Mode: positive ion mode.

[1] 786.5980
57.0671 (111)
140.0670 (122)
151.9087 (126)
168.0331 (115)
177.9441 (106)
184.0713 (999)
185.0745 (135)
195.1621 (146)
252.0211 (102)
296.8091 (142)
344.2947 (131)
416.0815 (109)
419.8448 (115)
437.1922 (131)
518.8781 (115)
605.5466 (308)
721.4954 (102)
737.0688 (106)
Fragments are those of a phosphatidylcholine. Mass fits PC 36:2, C44H84NO8P, as [M+H]+. RT = 6.2 min.
Peak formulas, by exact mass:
- m/z 344.2947 C23H38NO+
- m/z 605.5466 C39H73O4+

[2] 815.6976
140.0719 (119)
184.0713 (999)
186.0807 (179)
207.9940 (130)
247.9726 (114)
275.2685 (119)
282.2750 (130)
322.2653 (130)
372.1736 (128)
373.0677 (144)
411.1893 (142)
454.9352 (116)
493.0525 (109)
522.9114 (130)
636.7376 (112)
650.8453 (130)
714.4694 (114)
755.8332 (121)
SM 42:1;O2, C47H95N2O6P, [M+H]+; sphingomyelin by its class-specific fragments. RT = 6.5 min.
Peak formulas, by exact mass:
- m/z 275.2685 C15H35N2O2+

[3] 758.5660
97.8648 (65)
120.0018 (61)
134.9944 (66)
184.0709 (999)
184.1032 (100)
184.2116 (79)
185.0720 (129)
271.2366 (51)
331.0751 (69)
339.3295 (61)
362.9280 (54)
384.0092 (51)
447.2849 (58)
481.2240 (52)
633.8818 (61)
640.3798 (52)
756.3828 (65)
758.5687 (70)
phosphatidylcholine; PC 34:2; C42H80NO8P; [M+H]+. RT = 6.6 min.
Peak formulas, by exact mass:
- m/z 447.2849 C23H44O6P+
- m/z 758.5687 C42H81NO8P+ (precursor)

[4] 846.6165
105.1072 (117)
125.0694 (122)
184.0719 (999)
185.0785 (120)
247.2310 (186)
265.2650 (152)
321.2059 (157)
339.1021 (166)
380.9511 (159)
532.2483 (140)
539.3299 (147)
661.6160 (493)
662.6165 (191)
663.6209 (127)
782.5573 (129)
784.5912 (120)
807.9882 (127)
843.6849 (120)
phosphatidylserine; PS 40:1; C46H88NO10P; [M+H]+. RT = 7.6 min.
Peak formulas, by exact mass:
- m/z 321.2059 C19H29O4+
- m/z 539.3299 C26H52O9P+
- m/z 661.6160 C43H81O4+

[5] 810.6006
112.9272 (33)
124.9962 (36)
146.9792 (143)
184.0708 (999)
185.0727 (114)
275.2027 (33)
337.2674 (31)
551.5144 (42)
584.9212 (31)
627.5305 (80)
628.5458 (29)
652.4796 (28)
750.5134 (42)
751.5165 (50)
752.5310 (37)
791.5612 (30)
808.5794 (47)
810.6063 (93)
Ion formula C46H85NO8P+; adduct and structure open. Class: Glycerophospholipids. RT = 8.0 min.
Peak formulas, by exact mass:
- m/z 551.5144 C39H67O+
- m/z 627.5305 C41H71O4+
- m/z 810.6063 C46H85NO8P+ (precursor)

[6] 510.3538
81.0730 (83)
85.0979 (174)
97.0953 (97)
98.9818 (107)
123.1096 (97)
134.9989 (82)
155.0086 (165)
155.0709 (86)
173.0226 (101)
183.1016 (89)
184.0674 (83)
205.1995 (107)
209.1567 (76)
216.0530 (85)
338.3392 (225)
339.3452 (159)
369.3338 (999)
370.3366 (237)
Ion formula C25H53NO7P+; adduct and structure open. Class: Glycerophospholipids. RT = 8.1 min.
Peak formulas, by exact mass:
- m/z 155.0086 C3H8O5P+
- m/z 155.0709 C8H11O3+
- m/z 183.1016 C10H15O3+
- m/z 338.3392 C22H44NO+
- m/z 369.3338 C23H45O3+

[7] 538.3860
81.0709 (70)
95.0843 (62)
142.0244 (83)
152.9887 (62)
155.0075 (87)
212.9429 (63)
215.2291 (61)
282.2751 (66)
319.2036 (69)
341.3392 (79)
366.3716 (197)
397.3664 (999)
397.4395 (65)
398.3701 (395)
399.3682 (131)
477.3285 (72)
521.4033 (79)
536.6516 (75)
lysophosphatidylethanolamine; LPE 22:0; C27H56NO7P; [M+H]+. RT = 8.9 min.
Peak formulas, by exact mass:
- m/z 81.0709 C6H9+
- m/z 95.0843 C7H11+
- m/z 319.2036 C16H32O4P+
- m/z 341.3392 C22H45O2+
- m/z 366.3716 C24H48NO+
- m/z 397.3664 C25H49O3+
- m/z 477.3285 C25H50O6P+ (C2H7NO lost)

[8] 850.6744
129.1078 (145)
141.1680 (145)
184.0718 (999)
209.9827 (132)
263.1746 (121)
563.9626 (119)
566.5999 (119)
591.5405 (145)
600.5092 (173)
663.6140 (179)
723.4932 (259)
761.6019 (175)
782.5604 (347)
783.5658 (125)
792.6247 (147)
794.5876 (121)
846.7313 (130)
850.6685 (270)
Unknown. RT = 9.9 min

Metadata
Source given for the study: Homo sapiens
Mass spectrometer: maXis
Preparation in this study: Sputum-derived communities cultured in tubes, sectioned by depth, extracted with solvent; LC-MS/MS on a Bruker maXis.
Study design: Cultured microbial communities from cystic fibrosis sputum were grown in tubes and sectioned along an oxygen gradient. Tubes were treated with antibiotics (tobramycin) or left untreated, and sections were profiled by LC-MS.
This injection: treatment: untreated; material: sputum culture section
Title: 3D WinCF Tubes
